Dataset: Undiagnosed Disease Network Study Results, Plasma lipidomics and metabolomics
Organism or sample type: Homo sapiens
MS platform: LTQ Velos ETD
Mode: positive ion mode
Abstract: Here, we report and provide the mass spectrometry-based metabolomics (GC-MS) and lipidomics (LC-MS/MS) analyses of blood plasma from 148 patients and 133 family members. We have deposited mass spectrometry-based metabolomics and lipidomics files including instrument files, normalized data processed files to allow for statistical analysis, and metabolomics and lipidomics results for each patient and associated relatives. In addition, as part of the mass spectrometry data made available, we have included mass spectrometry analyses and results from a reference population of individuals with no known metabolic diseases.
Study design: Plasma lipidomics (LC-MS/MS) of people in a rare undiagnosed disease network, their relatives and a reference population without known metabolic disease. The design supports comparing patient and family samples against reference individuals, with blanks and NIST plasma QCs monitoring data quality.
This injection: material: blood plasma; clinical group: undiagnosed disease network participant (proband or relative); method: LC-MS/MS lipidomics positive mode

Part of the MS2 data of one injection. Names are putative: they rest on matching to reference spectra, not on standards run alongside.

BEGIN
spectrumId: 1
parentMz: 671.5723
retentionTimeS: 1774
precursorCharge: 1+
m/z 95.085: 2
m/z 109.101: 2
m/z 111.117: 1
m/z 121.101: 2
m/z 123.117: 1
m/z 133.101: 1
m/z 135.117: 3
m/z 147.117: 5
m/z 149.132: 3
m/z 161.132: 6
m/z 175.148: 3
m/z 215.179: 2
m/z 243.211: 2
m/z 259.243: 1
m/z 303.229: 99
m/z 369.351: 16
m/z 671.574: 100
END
[M+Na]+ of C45H76O2. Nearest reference: CE 18:2; the fit is partial. The chain is known only by its carbons and double bonds. Compound class: cholesteryl ester.
Peak formulas, by exact mass: 671.574 C45H76NaO2+ (precursor); 369.351 C27H45+; 303.229 C18H32NaO2+; 161.132 C12H17+; 121.101 C9H13+

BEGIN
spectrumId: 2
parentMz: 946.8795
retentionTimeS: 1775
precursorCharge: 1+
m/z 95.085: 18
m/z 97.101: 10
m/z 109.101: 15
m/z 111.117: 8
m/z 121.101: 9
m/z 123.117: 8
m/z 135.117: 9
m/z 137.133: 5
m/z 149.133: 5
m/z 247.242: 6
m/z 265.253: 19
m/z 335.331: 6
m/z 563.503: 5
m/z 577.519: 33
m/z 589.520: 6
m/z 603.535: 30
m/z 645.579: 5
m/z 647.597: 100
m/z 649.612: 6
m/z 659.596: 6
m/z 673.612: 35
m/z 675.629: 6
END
Lipid: TG 57:2 (C60H112O6, [M+NH4]+). Only the total of carbons and double bonds is known.
Peak formulas, by exact mass: 675.629 C44H83O4+; 673.612 C44H81O4+; 659.596 C43H79O4+; 649.612 C42H81O4+; 647.597 C42H79O4+; 645.579 C42H77O4+; 603.535 C39H71O4+; 589.520 C38H69O4+; 577.519 C37H69O4+; 563.503 C36H67O4+; 335.331 C23H43O+; 265.253 C18H33O+; 247.242 C18H31+; 149.133 C11H17+; 137.133 C10H17+; 135.117 C10H15+; 123.117 C9H15+; 121.101 C9H13+; 111.117 C8H15+; 109.101 C8H13+; 97.101 C7H13+; 95.085 C7H11+

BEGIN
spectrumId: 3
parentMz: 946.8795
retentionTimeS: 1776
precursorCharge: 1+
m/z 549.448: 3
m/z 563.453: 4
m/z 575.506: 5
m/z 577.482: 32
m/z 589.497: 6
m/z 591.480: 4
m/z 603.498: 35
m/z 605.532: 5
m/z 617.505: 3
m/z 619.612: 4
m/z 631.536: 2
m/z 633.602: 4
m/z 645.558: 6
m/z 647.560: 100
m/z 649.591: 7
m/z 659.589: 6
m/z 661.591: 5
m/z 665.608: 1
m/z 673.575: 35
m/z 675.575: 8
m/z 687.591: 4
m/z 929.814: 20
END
Ion formula probably C60H116NO6+.
Peak formulas, by exact mass: 647.560 C41H75O5+; 577.482 C36H65O5+

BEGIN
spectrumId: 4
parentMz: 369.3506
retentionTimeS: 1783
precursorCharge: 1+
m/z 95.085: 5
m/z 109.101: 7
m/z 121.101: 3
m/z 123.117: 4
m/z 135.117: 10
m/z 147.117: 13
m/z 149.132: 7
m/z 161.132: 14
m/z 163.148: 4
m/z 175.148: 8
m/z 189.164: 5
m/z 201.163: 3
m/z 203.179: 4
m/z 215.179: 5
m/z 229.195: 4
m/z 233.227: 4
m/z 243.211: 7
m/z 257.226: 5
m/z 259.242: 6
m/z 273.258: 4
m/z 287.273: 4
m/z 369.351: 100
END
Ion formula C27H45+; adduct and structure open. Class: Steroids and steroid derivatives.
Peak formulas, by exact mass: 369.351 C27H45+ (precursor); 287.273 C21H35+ loss of C6H10; 273.258 C20H33+ loss of C7H12; 259.242 C19H31+ loss of C8H14; 257.226 C19H29+ loss of C8H16; 243.211 C18H27+ loss of C9H18; 233.227 C17H29+ loss of C10H16; 229.195 C17H25+ loss of C10H20; 215.179 C16H23+ loss of C11H22; 203.179 C15H23+ loss of C12H22; 201.163 C15H21+ loss of C12H24; 189.164 C14H21+ loss of C13H24; 175.148 C13H19+ loss of C14H26; 163.148 C12H19+; 161.132 C12H17+; 149.132 C11H17+; 147.117 C11H15+; 135.117 C10H15+; 123.117 C9H15+; 121.101 C9H13+; 109.101 C8H13+; 95.085 C7H11+

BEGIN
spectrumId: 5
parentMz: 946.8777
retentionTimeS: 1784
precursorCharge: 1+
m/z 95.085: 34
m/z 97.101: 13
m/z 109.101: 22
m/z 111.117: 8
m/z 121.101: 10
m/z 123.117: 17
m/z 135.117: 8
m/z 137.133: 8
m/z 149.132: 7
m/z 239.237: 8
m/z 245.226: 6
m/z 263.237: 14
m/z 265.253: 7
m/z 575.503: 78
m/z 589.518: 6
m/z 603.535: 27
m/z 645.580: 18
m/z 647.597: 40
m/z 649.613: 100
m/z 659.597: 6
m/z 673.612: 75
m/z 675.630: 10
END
[M+NH4]+ of TG 57:2, C60H112O6 (rule-based lipid annotation). Sum composition; the individual chains are not resolved.
Peak formulas, by exact mass: 675.630 C44H83O4+; 673.612 C44H81O4+; 659.597 C43H79O4+; 649.613 C42H81O4+; 647.597 C42H79O4+; 645.580 C42H77O4+; 603.535 C39H71O4+; 589.518 C38H69O4+; 575.503 C37H67O4+; 265.253 C18H33O+; 263.237 C18H31O+; 245.226 C18H29+; 239.237 C16H31O+; 149.132 C11H17+; 137.133 C10H17+; 135.117 C10H15+; 123.117 C9H15+; 121.101 C9H13+; 111.117 C8H15+; 109.101 C8H13+; 97.101 C7H13+; 95.085 C7H11+

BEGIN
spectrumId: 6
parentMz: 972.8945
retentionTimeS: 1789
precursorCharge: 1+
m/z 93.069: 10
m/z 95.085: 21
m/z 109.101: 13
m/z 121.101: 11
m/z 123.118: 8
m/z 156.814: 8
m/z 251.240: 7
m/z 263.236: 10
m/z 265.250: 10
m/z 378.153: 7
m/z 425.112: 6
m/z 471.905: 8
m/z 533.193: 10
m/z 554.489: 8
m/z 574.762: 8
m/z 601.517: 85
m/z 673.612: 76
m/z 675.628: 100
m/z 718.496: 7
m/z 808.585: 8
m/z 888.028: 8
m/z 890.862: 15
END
Level 3: TG 59:3 | C62H114O6 | [M+NH4]+.
Peak formulas, by exact mass: 675.628 C44H83O4+; 673.612 C44H81O4+; 601.517 C39H69O4+; 263.236 C18H31O+; 121.101 C9H13+; 109.101 C8H13+; 95.085 C7H11+

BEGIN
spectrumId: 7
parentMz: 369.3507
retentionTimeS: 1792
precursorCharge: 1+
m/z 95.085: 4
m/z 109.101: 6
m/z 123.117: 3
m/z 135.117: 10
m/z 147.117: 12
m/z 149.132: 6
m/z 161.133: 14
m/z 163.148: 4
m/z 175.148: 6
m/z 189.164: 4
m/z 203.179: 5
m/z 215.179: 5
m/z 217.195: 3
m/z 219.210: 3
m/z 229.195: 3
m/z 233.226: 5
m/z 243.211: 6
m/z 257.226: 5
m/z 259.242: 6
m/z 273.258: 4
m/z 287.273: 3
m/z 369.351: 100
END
Ion formula C27H45+; adduct and structure open. Class: Steroids and steroid derivatives.
Peak formulas, by exact mass: 369.351 C27H45+ (precursor); 287.273 C21H35+ loss of C6H10; 273.258 C20H33+ loss of C7H12; 259.242 C19H31+ loss of C8H14; 257.226 C19H29+ loss of C8H16; 243.211 C18H27+ loss of C9H18; 233.226 C17H29+ loss of C10H16; 229.195 C17H25+ loss of C10H20; 219.210 C16H27+ loss of C11H18; 217.195 C16H25+ loss of C11H20; 215.179 C16H23+ loss of C11H22; 203.179 C15H23+ loss of C12H22; 189.164 C14H21+ loss of C13H24; 175.148 C13H19+ loss of C14H26; 163.148 C12H19+; 161.133 C12H17+; 149.132 C11H17+; 147.117 C11H15+; 135.117 C10H15+; 123.117 C9H15+; 109.101 C8H13+; 95.085 C7H11+

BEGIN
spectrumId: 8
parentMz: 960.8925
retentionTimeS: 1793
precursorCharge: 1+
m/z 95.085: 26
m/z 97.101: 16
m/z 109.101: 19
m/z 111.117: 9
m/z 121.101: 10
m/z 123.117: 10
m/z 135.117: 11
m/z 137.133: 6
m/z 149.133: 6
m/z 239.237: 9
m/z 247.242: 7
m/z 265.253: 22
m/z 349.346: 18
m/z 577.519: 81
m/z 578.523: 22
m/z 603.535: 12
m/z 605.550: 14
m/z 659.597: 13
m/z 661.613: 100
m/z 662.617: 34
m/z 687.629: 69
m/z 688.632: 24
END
triacylglycerol; TG 58:2; C61H114O6; [M+NH4]+.
Peak formulas, by exact mass: 687.629 C45H83O4+; 661.613 C43H81O4+; 659.597 C43H79O4+; 605.550 C39H73O4+; 603.535 C39H71O4+; 577.519 C37H69O4+; 349.346 C24H45O+; 265.253 C18H33O+; 247.242 C18H31+; 239.237 C16H31O+; 149.133 C11H17+; 137.133 C10H17+; 135.117 C10H15+; 123.117 C9H15+; 121.101 C9H13+; 111.117 C8H15+; 109.101 C8H13+; 97.101 C7H13+; 95.085 C7H11+

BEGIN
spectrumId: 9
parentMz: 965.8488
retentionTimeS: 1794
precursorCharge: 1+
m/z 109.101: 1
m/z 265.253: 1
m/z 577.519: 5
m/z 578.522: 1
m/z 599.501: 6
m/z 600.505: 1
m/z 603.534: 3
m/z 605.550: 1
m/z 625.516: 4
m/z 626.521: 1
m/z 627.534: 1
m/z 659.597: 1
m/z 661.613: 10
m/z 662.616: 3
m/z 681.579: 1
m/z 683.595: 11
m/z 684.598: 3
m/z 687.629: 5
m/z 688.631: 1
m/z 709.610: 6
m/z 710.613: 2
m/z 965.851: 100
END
Ion formula probably C61H114NaO6+.
Peak formulas, by exact mass: 965.851 C61H114NaO6+ (precursor); 709.610 C45H82NaO4+; 687.629 C45H83O4+; 681.579 C43H78NaO4+; 625.516 C39H70NaO4+; 577.519 C37H69O4+; 265.253 C18H33O+; 109.101 C8H13+

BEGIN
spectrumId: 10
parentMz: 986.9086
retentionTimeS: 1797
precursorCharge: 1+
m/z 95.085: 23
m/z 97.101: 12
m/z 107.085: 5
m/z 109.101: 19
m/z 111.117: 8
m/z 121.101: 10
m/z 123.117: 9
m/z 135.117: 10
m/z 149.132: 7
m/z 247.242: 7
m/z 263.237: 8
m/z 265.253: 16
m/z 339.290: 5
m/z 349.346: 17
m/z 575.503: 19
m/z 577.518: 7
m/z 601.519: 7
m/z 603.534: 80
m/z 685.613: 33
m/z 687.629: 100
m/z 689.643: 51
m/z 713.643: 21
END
[M+NH4]+ of TG 60:3, C63H116O6 (rule-based lipid annotation).
Peak formulas, by exact mass: 713.643 C47H85O4+; 689.643 C45H85O4+; 687.629 C45H83O4+; 685.613 C45H81O4+; 603.534 C39H71O4+; 601.519 C39H69O4+; 577.518 C37H69O4+; 575.503 C37H67O4+; 349.346 C24H45O+; 339.290 C21H39O3+; 265.253 C18H33O+; 263.237 C18H31O+; 247.242 C18H31+; 149.132 C11H17+; 135.117 C10H15+; 123.117 C9H15+; 121.101 C9H13+; 111.117 C8H15+; 109.101 C8H13+; 107.085 C8H11+; 97.101 C7H13+; 95.085 C7H11+

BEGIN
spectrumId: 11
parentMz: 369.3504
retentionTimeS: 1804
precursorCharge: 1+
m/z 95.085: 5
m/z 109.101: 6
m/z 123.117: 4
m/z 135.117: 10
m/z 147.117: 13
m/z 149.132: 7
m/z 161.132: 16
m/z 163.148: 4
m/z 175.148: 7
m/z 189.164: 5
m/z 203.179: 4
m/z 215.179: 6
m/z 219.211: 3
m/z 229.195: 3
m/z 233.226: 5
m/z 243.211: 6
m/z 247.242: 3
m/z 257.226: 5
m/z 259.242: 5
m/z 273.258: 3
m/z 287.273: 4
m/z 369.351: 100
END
Ion formula C27H45+; adduct and structure open. Class: Steroids and steroid derivatives.
Peak formulas, by exact mass: 369.351 C27H45+ (precursor); 287.273 C21H35+ loss of C6H10; 273.258 C20H33+ loss of C7H12; 259.242 C19H31+ loss of C8H14; 257.226 C19H29+ loss of C8H16; 247.242 C18H31+ loss of C9H14; 243.211 C18H27+ loss of C9H18; 233.226 C17H29+ loss of C10H16; 229.195 C17H25+ loss of C10H20; 219.211 C16H27+ loss of C11H18; 215.179 C16H23+ loss of C11H22; 203.179 C15H23+ loss of C12H22; 189.164 C14H21+ loss of C13H24; 175.148 C13H19+ loss of C14H26; 163.148 C12H19+; 161.132 C12H17+; 149.132 C11H17+; 147.117 C11H15+; 135.117 C10H15+; 123.117 C9H15+; 109.101 C8H13+; 95.085 C7H11+

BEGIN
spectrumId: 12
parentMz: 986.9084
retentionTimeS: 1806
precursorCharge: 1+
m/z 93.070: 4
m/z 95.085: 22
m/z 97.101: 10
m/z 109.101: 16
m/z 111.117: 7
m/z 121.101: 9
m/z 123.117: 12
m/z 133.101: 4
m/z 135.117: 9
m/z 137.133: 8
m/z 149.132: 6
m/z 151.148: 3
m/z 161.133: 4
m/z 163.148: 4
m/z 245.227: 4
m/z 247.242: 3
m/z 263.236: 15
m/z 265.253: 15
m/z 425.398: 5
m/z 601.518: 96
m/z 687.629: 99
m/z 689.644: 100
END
Lipid: TG 60:3 (C63H116O6, [M+NH4]+).
Peak formulas, by exact mass: 689.644 C45H85O4+; 687.629 C45H83O4+; 601.518 C39H69O4+; 425.398 C27H53O3+; 265.253 C18H33O+; 263.236 C18H31O+; 149.132 C11H17+; 137.133 C10H17+; 135.117 C10H15+; 123.117 C9H15+; 121.101 C9H13+; 111.117 C8H15+; 109.101 C8H13+; 97.101 C7H13+; 95.085 C7H11+

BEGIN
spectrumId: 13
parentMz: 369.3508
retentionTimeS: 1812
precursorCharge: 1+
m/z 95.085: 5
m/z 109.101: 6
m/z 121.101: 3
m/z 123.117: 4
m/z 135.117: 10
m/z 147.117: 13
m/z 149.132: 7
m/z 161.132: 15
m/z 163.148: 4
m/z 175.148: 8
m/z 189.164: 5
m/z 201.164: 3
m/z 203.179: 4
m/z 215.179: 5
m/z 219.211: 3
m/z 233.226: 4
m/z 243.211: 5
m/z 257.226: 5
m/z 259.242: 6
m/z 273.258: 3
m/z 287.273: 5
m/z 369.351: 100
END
Ion formula C27H45+; adduct and structure open. Class: Steroids and steroid derivatives.
Peak formulas, by exact mass: 369.351 C27H45+ (precursor); 287.273 C21H35+ loss of C6H10; 273.258 C20H33+ loss of C7H12; 259.242 C19H31+ loss of C8H14; 257.226 C19H29+ loss of C8H16; 243.211 C18H27+ loss of C9H18; 233.226 C17H29+ loss of C10H16; 219.211 C16H27+ loss of C11H18; 215.179 C16H23+ loss of C11H22; 203.179 C15H23+ loss of C12H22; 201.164 C15H21+ loss of C12H24; 189.164 C14H21+ loss of C13H24; 175.148 C13H19+ loss of C14H26; 163.148 C12H19+; 161.132 C12H17+; 149.132 C11H17+; 147.117 C11H15+; 135.117 C10H15+; 123.117 C9H15+; 121.101 C9H13+; 109.101 C8H13+; 95.085 C7H11+

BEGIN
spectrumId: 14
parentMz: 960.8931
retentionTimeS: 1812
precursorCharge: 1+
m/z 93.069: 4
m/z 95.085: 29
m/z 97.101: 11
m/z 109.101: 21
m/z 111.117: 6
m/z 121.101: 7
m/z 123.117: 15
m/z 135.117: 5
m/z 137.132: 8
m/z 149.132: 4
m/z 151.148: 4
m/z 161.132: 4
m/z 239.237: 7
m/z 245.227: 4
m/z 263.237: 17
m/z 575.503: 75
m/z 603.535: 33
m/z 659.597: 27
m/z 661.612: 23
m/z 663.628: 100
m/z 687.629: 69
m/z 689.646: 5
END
triacylglycerol; TG 58:2; C61H114O6; [M+NH4]+. Sum composition; the individual chains are not resolved.
Peak formulas, by exact mass: 689.646 C45H85O4+; 687.629 C45H83O4+; 663.628 C43H83O4+; 661.612 C43H81O4+; 659.597 C43H79O4+; 603.535 C39H71O4+; 575.503 C37H67O4+; 263.237 C18H31O+; 245.227 C18H29+; 239.237 C16H31O+; 161.132 C12H17+; 151.148 C11H19+; 149.132 C11H17+; 137.132 C10H17+; 135.117 C10H15+; 123.117 C9H15+; 121.101 C9H13+; 111.117 C8H15+; 109.101 C8H13+; 97.101 C7H13+; 95.085 C7H11+; 93.069 C7H9+

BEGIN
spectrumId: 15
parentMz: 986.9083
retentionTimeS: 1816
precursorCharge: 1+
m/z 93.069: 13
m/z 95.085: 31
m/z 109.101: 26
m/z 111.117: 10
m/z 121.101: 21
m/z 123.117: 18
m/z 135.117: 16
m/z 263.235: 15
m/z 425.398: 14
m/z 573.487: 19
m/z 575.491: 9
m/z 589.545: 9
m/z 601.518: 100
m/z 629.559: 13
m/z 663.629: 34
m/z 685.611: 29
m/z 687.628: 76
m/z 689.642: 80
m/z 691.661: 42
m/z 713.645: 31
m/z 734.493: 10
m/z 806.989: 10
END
[M+NH4]+ of TG 60:3, C63H116O6 (rule-based lipid annotation). Only the total of carbons and double bonds is known.
Peak formulas, by exact mass: 713.645 C47H85O4+; 691.661 C45H87O4+; 689.642 C45H85O4+; 687.628 C45H83O4+; 685.611 C45H81O4+; 663.629 C43H83O4+; 601.518 C39H69O4+; 573.487 C37H65O4+; 425.398 C27H53O3+; 135.117 C10H15+; 123.117 C9H15+; 121.101 C9H13+; 111.117 C8H15+; 109.101 C8H13+; 95.085 C7H11+; 93.069 C7H9+

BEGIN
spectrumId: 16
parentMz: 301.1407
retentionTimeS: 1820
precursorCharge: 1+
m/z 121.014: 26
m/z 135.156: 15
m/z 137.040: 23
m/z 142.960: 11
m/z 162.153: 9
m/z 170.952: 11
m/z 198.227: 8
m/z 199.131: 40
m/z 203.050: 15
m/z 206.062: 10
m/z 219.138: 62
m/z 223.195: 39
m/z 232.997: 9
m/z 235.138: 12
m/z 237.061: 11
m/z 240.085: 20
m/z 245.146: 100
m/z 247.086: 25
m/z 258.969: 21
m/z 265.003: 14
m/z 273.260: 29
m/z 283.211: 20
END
Unassigned.

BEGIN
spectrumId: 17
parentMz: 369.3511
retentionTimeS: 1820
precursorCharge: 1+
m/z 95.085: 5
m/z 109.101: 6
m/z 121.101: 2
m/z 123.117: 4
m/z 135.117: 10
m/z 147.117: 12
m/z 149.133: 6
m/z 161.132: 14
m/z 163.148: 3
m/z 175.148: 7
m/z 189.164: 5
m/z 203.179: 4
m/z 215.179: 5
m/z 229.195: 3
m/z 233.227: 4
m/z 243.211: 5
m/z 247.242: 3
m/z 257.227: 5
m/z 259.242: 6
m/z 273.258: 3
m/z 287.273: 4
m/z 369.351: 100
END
Ion formula C27H45+; adduct and structure open. Class: Steroids and steroid derivatives.
Peak formulas, by exact mass: 369.351 C27H45+ (precursor); 287.273 C21H35+ loss of C6H10; 273.258 C20H33+ loss of C7H12; 259.242 C19H31+ loss of C8H14; 257.227 C19H29+ loss of C8H16; 247.242 C18H31+ loss of C9H14; 243.211 C18H27+ loss of C9H18; 233.227 C17H29+ loss of C10H16; 229.195 C17H25+ loss of C10H20; 215.179 C16H23+ loss of C11H22; 203.179 C15H23+ loss of C12H22; 189.164 C14H21+ loss of C13H24; 175.148 C13H19+ loss of C14H26; 163.148 C12H19+; 161.132 C12H17+; 149.133 C11H17+; 147.117 C11H15+; 135.117 C10H15+; 123.117 C9H15+; 121.101 C9H13+; 109.101 C8H13+; 95.085 C7H11+

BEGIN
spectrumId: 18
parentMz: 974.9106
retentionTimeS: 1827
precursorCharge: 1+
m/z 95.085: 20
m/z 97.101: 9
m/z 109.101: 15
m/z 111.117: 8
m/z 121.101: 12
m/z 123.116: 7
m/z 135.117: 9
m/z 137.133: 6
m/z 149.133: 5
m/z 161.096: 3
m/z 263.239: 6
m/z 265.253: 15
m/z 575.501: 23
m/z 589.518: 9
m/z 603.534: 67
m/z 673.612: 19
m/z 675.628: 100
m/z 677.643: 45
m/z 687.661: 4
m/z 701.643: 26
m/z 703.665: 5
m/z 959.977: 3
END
Level 3: TG 59:2 | C62H116O6 | [M+NH4]+.
Peak formulas, by exact mass: 701.643 C46H85O4+; 677.643 C44H85O4+; 675.628 C44H83O4+; 673.612 C44H81O4+; 603.534 C39H71O4+; 589.518 C38H69O4+; 575.501 C37H67O4+; 265.253 C18H33O+; 149.133 C11H17+; 137.133 C10H17+; 135.117 C10H15+; 123.116 C9H15+; 121.101 C9H13+; 111.117 C8H15+; 109.101 C8H13+; 97.101 C7H13+; 95.085 C7H11+

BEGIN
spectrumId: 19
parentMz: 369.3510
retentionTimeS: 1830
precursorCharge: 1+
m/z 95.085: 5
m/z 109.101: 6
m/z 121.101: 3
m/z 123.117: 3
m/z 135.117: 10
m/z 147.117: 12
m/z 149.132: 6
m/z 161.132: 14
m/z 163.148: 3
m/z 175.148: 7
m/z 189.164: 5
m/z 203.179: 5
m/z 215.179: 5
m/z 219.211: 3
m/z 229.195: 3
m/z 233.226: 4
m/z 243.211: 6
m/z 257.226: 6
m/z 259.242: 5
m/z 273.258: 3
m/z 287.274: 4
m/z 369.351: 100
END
Ion formula C27H45+; adduct and structure open. Class: Steroids and steroid derivatives.
Peak formulas, by exact mass: 369.351 C27H45+ (precursor); 287.274 C21H35+ loss of C6H10; 273.258 C20H33+ loss of C7H12; 259.242 C19H31+ loss of C8H14; 257.226 C19H29+ loss of C8H16; 243.211 C18H27+ loss of C9H18; 233.226 C17H29+ loss of C10H16; 229.195 C17H25+ loss of C10H20; 219.211 C16H27+ loss of C11H18; 215.179 C16H23+ loss of C11H22; 203.179 C15H23+ loss of C12H22; 189.164 C14H21+ loss of C13H24; 175.148 C13H19+ loss of C14H26; 163.148 C12H19+; 161.132 C12H17+; 149.132 C11H17+; 147.117 C11H15+; 135.117 C10H15+; 123.117 C9H15+; 121.101 C9H13+; 109.101 C8H13+; 95.085 C7H11+

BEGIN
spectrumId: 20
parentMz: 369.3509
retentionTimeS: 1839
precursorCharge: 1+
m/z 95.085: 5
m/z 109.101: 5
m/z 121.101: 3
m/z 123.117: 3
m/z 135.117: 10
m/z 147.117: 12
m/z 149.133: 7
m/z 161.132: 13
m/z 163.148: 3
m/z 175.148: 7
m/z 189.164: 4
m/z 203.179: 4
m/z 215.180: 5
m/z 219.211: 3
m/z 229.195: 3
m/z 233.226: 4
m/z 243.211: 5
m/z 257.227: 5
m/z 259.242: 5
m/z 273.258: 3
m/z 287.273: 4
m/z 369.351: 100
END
Ion formula C27H45+; adduct and structure open. Class: Steroids and steroid derivatives.
Peak formulas, by exact mass: 369.351 C27H45+ (precursor); 287.273 C21H35+ loss of C6H10; 273.258 C20H33+ loss of C7H12; 259.242 C19H31+ loss of C8H14; 257.227 C19H29+ loss of C8H16; 243.211 C18H27+ loss of C9H18; 233.226 C17H29+ loss of C10H16; 229.195 C17H25+ loss of C10H20; 219.211 C16H27+ loss of C11H18; 215.180 C16H23+ loss of C11H22; 203.179 C15H23+ loss of C12H22; 189.164 C14H21+ loss of C13H24; 175.148 C13H19+ loss of C14H26; 163.148 C12H19+; 161.132 C12H17+; 149.133 C11H17+; 147.117 C11H15+; 135.117 C10H15+; 123.117 C9H15+; 121.101 C9H13+; 109.101 C8H13+; 95.085 C7H11+

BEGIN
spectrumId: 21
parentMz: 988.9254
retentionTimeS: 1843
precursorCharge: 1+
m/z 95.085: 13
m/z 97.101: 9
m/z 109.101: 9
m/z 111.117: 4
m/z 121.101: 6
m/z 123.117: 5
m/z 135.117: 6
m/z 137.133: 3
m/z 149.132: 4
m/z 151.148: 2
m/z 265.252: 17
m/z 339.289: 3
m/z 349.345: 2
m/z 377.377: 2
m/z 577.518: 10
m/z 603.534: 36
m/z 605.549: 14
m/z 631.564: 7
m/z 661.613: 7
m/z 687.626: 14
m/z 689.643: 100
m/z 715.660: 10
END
Lipid: TG 60:2 (C63H118O6, [M+NH4]+). Only the total of carbons and double bonds is known.
Peak formulas, by exact mass: 715.660 C47H87O4+; 689.643 C45H85O4+; 687.626 C45H83O4+; 661.613 C43H81O4+; 631.564 C41H75O4+; 605.549 C39H73O4+; 603.534 C39H71O4+; 577.518 C37H69O4+; 265.252 C18H33O+; 135.117 C10H15+; 123.117 C9H15+; 121.101 C9H13+; 111.117 C8H15+; 109.101 C8H13+; 97.101 C7H13+; 95.085 C7H11+

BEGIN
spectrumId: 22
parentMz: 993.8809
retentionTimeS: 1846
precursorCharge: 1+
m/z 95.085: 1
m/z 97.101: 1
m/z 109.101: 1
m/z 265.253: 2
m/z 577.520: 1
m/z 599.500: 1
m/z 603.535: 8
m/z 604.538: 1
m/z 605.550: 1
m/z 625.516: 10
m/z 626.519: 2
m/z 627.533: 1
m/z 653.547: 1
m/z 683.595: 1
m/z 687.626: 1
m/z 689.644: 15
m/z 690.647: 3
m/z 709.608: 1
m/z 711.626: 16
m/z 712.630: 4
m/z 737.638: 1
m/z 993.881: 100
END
Ion formula probably C63H118NaO6+.
Peak formulas, by exact mass: 993.881 C63H118NaO6+ (precursor); 737.638 C47H86NaO4+; 709.608 C45H82NaO4+; 653.547 C41H74NaO4+; 625.516 C39H70NaO4+; 603.535 C39H71O4+; 599.500 C37H68NaO4+; 577.520 C37H69O4+; 265.253 C18H33O+; 109.101 C8H13+; 97.101 C7H13+; 95.085 C7H11+

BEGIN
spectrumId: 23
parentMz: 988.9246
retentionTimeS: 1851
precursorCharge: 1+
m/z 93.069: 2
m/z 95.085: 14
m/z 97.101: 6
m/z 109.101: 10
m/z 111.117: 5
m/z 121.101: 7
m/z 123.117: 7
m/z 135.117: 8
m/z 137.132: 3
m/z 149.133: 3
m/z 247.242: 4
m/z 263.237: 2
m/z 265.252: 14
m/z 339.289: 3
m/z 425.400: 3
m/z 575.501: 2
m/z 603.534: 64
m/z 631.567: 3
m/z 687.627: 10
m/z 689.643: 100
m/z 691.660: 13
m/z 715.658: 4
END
Lipid: TG 60:2 (C63H118O6, [M+NH4]+). Only the total of carbons and double bonds is known.
Peak formulas, by exact mass: 691.660 C45H87O4+; 689.643 C45H85O4+; 687.627 C45H83O4+; 603.534 C39H71O4+; 265.252 C18H33O+; 247.242 C18H31+; 135.117 C10H15+; 123.117 C9H15+; 121.101 C9H13+; 111.117 C8H15+; 109.101 C8H13+; 97.101 C7H13+; 95.085 C7H11+

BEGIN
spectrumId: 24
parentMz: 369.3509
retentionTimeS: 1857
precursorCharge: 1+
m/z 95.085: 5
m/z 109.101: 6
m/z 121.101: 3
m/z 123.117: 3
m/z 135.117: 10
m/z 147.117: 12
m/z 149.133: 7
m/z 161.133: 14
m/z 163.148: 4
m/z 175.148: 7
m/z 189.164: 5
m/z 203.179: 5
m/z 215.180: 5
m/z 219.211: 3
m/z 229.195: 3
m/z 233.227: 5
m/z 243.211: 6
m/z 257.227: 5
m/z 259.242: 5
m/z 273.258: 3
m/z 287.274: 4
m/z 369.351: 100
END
Ion formula C27H45+; adduct and structure open. Class: Steroids and steroid derivatives.
Peak formulas, by exact mass: 369.351 C27H45+ (precursor); 287.274 C21H35+ loss of C6H10; 273.258 C20H33+ loss of C7H12; 259.242 C19H31+ loss of C8H14; 257.227 C19H29+ loss of C8H16; 243.211 C18H27+ loss of C9H18; 233.227 C17H29+ loss of C10H16; 229.195 C17H25+ loss of C10H20; 219.211 C16H27+ loss of C11H18; 215.180 C16H23+ loss of C11H22; 203.179 C15H23+ loss of C12H22; 189.164 C14H21+ loss of C13H24; 175.148 C13H19+ loss of C14H26; 163.148 C12H19+; 161.133 C12H17+; 149.133 C11H17+; 147.117 C11H15+; 135.117 C10H15+; 123.117 C9H15+; 121.101 C9H13+; 109.101 C8H13+; 95.085 C7H11+

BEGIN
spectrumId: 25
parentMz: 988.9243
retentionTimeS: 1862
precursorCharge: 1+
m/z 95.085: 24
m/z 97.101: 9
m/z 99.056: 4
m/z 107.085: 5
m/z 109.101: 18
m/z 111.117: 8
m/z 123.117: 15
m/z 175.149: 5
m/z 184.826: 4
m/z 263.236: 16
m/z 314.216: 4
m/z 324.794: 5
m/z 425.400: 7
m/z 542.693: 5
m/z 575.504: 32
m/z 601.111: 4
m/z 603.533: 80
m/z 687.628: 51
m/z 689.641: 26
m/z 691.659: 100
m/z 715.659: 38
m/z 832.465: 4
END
triacylglycerol; TG 60:2; C63H118O6; [M+NH4]+.
Peak formulas, by exact mass: 715.659 C47H87O4+; 691.659 C45H87O4+; 689.641 C45H85O4+; 687.628 C45H83O4+; 603.533 C39H71O4+; 575.504 C37H67O4+; 425.400 C27H53O3+; 263.236 C18H31O+; 175.149 C13H19+; 123.117 C9H15+; 111.117 C8H15+; 109.101 C8H13+; 107.085 C8H11+; 97.101 C7H13+; 95.085 C7H11+
